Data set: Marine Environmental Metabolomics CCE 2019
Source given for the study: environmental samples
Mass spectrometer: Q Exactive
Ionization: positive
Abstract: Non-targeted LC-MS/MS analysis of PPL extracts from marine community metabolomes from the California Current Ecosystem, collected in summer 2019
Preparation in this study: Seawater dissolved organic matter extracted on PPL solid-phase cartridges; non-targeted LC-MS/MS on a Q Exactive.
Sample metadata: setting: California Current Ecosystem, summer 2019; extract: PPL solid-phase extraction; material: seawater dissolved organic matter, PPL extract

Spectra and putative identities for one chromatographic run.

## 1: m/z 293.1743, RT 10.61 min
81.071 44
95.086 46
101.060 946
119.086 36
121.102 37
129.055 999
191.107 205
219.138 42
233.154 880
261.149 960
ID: Likely formula C17H24O4 ([M+H]+, ion C17H25O4+). Estimated probability 0.99.
Possible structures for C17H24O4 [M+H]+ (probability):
  COC(=O)CCCC(=O)c1cc(C(C)C)c(OC)cc1C: 11%
  methyl 5-(4-ethoxy-2,3,6-trimethylphenyl)-5-oxopentanoate, CCOc1cc(C)c(C(=O)CCCC(=O)OC)c(C)c1C: 6%
  not listed: 83%
Assigned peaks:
  81.071 C6H9+
  95.086 C7H11+ loss of C10H14O4
  101.060 C5H9O2+ loss of C12H16O2
  129.055 C6H9O3+ loss of C11H16O
  191.107 C12H15O2+ loss of C5H10O2
  219.138 C14H19O2+ loss of C3H6O2
  233.154 C15H21O2+ loss of C2H4O2
  261.149 C16H21O3+ loss of CH4O

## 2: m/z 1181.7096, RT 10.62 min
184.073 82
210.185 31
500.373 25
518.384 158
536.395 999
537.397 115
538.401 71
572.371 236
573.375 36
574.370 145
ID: Not annotated.

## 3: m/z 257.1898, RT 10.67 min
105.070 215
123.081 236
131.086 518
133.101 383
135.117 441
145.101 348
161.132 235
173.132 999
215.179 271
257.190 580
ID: Composition C18H25O+; not identified further. Estimated probability 1.00.
Assigned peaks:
  105.070 C8H9+ loss of C10H16O
  123.081 C8H11O+ loss of C10H14
  131.086 C10H11+ loss of C8H14O
  133.101 C10H13+ loss of C8H12O
  135.117 C10H15+ loss of C8H10O
  161.132 C12H17+ loss of C6H8O
  173.132 C13H17+ loss of C5H8O
  215.179 C16H23+ loss of C2H2O
  257.190 precursor

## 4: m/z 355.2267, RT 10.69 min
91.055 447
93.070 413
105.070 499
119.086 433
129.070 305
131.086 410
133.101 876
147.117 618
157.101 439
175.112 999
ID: Composition C23H31O3+; not identified further. Estimated probability 1.00.
Assigned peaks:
  91.055 C7H7+
  93.070 C7H9+
  105.070 C8H9+
  119.086 C9H11+
  129.070 C10H9+
  131.086 C10H11+
  133.101 C10H13+
  147.117 C11H15+
  157.101 C12H13+ loss of C11H18O3
  175.112 C12H15O+ loss of C11H16O2

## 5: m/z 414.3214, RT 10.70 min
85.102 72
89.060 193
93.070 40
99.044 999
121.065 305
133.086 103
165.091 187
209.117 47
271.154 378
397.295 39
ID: Likely formula C23H40O5 ([M+NH4]+, ion C23H44NO5+). Estimated probability 0.95.
Assigned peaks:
  85.102 C6H13+
  93.070 C7H9+
  99.044 C5H7O2+
  121.065 C8H9O+
  165.091 C10H13O2+
  209.117 C12H17O3+
  271.154 C14H23O5+ loss of C9H21N

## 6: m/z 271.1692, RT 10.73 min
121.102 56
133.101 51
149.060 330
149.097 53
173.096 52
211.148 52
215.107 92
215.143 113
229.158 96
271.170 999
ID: Composition C18H23O2+; not identified further. Estimated probability 1.00.
Assigned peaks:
  121.102 C9H13+ loss of C9H10O2
  133.101 C10H13+ loss of C8H10O2
  149.060 C9H9O2+ loss of C9H14
  149.097 C10H13O+ loss of C8H10O
  173.096 C12H13O+ loss of C6H10O
  211.148 C16H19+ loss of C2H4O2
  215.107 C14H15O2+ loss of C4H8
  215.143 C15H19O+ loss of C3H4O
  271.170 precursor

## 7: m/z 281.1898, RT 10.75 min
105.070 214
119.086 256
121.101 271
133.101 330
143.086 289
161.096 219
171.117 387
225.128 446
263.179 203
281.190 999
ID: Composition C20H25O+; not identified further. Estimated probability 1.00.
Assigned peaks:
  105.070 C8H9+ loss of C12H16O
  119.086 C9H11+ loss of C11H14O
  121.101 C9H13+ loss of C11H12O
  133.101 C10H13+ loss of C10H12O
  143.086 C11H11+ loss of C9H14O
  161.096 C11H13O+ loss of C9H12
  171.117 C13H15+ loss of C7H10O
  225.128 C16H17O+ loss of C4H8
  281.190 precursor

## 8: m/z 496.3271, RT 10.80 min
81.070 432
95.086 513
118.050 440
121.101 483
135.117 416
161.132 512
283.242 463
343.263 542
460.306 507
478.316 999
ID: Composition C27H46NO7+; not identified further. Estimated probability 0.98.
Assigned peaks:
  81.070 C6H9+
  95.086 C7H11+
  118.050 C4H8NO3+
  121.101 C9H13+
  135.117 C10H15+
  161.132 C12H17+
  283.242 C21H31+
  343.263 C23H35O2+ loss of C4H11NO5
  478.316 C27H44NO6+ loss of H2O

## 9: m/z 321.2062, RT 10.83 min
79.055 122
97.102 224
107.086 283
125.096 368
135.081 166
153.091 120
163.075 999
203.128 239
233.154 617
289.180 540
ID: Likely formula C19H28O4 ([M+H]+, ion C19H29O4+). Estimated probability 0.98.
Assigned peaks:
  79.055 C6H7+
  97.102 C7H13+
  107.086 C8H11+
  125.096 C8H13O+ loss of C11H16O3
  135.081 C9H11O+ loss of C10H18O3
  153.091 C9H13O2+ loss of C10H16O2
  163.075 C10H11O2+ loss of C9H18O2
  203.128 C10H19O4+ loss of C9H10
  233.154 C15H21O2+ loss of C4H8O2
  289.180 C18H25O3+ loss of CH4O

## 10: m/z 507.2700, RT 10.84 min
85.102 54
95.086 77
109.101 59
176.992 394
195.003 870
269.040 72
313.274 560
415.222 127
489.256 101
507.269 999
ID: Lipid LPG 16:0 (C22H45O9P, [M+Na]+); chains and positions are not fixed. Estimated probability 0.91.
Assigned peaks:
  85.102 C6H13+
  95.086 C7H11+
  109.101 C8H13+
  176.992 C3H7NaO5P+
  195.003 C3H9NaO6P+
  269.040 C6H15NaO8P+
  507.269 precursor

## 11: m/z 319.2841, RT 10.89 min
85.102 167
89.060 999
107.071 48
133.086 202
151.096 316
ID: C18H38O4, seen as [M+H]+. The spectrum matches Triethylene Glycol Monododecyl Ether, CCCCCCCCCCCCOCCOCCOCCO (MSI level 2). Chain isomers are possible.
Assigned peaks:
  85.102 C6H13+
  107.071 C4H11O3+
  151.096 C6H15O4+ loss of C12H24

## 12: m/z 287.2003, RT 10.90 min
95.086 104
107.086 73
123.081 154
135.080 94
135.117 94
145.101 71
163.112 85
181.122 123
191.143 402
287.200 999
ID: Composition C19H27O2+; not identified further. Estimated probability 1.00.
Assigned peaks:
  95.086 C7H11+ loss of C12H16O2
  107.086 C8H11+ loss of C11H16O2
  123.081 C8H11O+ loss of C11H16O
  135.080 C9H11O+ loss of C10H16O
  135.117 C10H15+ loss of C9H12O2
  163.112 C11H15O+ loss of C8H12O
  181.122 C11H17O2+ loss of C8H10
  191.143 C13H19O+ loss of C6H8O
  287.200 precursor
